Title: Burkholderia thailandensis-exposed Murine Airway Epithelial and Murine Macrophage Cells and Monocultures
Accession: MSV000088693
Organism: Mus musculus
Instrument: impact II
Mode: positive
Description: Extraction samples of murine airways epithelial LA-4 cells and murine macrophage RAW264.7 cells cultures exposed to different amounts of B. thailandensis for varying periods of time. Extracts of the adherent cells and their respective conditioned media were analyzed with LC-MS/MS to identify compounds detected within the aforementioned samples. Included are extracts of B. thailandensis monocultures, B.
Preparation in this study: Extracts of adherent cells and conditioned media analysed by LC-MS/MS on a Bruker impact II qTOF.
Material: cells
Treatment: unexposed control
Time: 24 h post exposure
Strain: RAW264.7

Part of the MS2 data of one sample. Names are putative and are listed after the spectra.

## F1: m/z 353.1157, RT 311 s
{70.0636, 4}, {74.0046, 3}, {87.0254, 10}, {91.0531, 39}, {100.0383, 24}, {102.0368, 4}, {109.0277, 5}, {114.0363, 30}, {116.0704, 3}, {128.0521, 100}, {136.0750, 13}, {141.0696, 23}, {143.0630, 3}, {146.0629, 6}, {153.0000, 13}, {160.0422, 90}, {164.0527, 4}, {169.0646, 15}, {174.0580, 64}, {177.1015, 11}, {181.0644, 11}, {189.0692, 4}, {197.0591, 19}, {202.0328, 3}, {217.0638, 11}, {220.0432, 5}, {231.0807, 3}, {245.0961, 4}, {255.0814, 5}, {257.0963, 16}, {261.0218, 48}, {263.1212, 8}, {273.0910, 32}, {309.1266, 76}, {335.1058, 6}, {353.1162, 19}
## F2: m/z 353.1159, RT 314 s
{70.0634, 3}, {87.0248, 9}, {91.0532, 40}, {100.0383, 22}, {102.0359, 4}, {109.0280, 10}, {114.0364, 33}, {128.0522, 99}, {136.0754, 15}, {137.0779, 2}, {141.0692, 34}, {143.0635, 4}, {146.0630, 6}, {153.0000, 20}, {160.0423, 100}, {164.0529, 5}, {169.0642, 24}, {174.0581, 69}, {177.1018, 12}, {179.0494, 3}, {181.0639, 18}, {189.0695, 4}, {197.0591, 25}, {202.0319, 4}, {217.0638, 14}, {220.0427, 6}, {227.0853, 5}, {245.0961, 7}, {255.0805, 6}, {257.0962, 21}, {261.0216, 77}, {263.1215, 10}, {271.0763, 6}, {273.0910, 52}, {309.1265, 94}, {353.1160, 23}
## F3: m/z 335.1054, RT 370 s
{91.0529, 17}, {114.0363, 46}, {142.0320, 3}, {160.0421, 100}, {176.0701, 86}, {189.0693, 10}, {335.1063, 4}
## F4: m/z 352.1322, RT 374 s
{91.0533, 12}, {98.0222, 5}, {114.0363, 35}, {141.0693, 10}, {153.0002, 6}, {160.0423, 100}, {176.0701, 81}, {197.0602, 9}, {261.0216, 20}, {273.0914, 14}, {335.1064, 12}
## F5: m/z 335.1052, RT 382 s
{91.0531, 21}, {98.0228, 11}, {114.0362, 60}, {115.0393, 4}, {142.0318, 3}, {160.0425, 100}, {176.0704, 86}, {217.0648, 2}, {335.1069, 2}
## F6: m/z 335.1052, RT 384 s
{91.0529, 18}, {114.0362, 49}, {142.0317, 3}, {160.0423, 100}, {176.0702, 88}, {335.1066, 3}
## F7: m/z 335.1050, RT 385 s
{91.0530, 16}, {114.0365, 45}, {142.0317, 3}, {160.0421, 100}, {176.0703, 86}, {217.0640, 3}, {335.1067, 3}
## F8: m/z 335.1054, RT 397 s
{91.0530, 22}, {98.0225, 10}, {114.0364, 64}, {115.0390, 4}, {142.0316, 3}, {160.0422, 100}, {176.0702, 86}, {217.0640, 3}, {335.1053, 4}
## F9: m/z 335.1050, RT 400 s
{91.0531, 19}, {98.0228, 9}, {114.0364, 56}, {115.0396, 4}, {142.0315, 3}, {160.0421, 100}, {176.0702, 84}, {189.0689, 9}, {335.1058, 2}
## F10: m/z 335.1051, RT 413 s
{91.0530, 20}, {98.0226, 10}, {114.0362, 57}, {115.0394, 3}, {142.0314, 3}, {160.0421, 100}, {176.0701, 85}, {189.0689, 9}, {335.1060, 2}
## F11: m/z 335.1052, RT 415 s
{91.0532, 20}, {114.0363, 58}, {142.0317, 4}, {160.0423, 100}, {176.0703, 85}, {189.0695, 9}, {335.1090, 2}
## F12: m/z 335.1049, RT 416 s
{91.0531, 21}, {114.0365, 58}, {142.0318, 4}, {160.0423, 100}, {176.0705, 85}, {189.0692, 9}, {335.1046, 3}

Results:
F1 (353.1157): Ion C16H21N2O5S+, likely [M+H]+ of C16H20N2O5S; structure open. Class: Carboxylic acids and derivatives. Estimated probability 0.92.
Possible structures for C16H20N2O5S [M+H]+ (probability): 47% Benzylpenicilloic acid, CC1(C)SC(C(NC(=O)Cc2ccccc2)C(=O)O)NC1C(=O)O; 13% CC1(C)C(C(=O)O)N2C(=O)C(NC(=O)Cc3ccccc3)C2[SH]1O; 4% CC1(C)SCC(NC(=O)OCc2ccccc2)C(=O)NC1C(=O)O; 36% none of these
F2 (353.1159): Ion C16H21N2O5S+, likely [M+H]+ of C16H20N2O5S; structure open. Class: Carboxylic acids and derivatives. Estimated probability 0.92.
Possible structures for C16H20N2O5S [M+H]+ (probability): 47% Benzylpenicilloic acid, CC1(C)SC(C(NC(=O)Cc2ccccc2)C(=O)O)NC1C(=O)O; 13% CC1(C)C(C(=O)O)N2C(=O)C(NC(=O)Cc3ccccc3)C2[SH]1O; 4% CC1(C)SCC(NC(=O)OCc2ccccc2)C(=O)NC1C(=O)O; 36% none of these
F3 (335.1054): Level 2: Penicillin G | C16H18N2O4S | [M+H]+ | CC1(C)SC2C(NC(=O)Cc3ccccc3)C(=O)N2C1C(=O)O. Compound class: Organic acids and derivatives > Carboxylic acids and derivatives.
F4 (352.1322): Level 2: Penicillin G | C16H18N2O4S | [M+NH4]+ | CC1(C)SC2C(NC(=O)Cc3ccccc3)C(=O)N2C1C(=O)O. Belongs to Carboxylic acids and derivatives.
F5 (335.1052): The ion is C16H19N2O4S+. Class: Peptidomimetics. Estimated probability 1.00.
F6 (335.1052): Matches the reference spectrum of Penicillin G. Formula C16H18N2O4S, ion [M+H]+, structure CC1(C)SC2C(NC(=O)Cc3ccccc3)C(=O)N2C1C(=O)O. Compound class: Carboxylic acids and derivatives.
F7 (335.1050): Neutral formula C16H18N2O4S ([M+H]+); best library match Penicillin G, SMILES c1ccccc1CC(=O)NC1C(=O)N2C1SC(C)(C)C2C(=O)O. (Organic acids and derivatives / Carboxylic acids and derivatives)
F8 (335.1054): Putatively Penicillin G (C16H18N2O4S, [M+H]+): C1(=O)C(NC(=O)Cc2ccccc2)C2SC(C)(C)C(C(=O)O)N12. Compound class: Organic acids and derivatives / Carboxylic acids and derivatives.
F9 (335.1050): [M+H]+, C16H18N2O4S, CC1(C)SC2C(NC(=O)Cc3ccccc3)C(=O)N2C1C(=O)O, Penicillin G [level 2] A positional isomer or stereoisomer could give the same spectrum. (Organic acids and derivatives > Carboxylic acids and derivatives)
F10 (335.1051): C16H18N2O4S, seen as [M+H]+. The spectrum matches Penicillin G, c1(CC(=O)NC2C(=O)N3C2SC(C)(C)C3C(=O)O)ccccc1 (MSI level 2). Belongs to Organic acids and derivatives / Carboxylic acids and derivatives.
F11 (335.1052): Level 2: Penicillin G | C16H18N2O4S | [M+H]+ | CC1(C)SC2C(NC(=O)Cc3ccccc3)C(=O)N2C1C(=O)O. (Carboxylic acids and derivatives)
F12 (335.1049): [M+H]+, C16H18N2O4S, c1(CC(=O)NC2C(=O)N3C2SC(C)(C)C3C(=O)O)ccccc1, Penicillin G [level 2]. (Organic acids and derivatives > Carboxylic acids and derivatives)
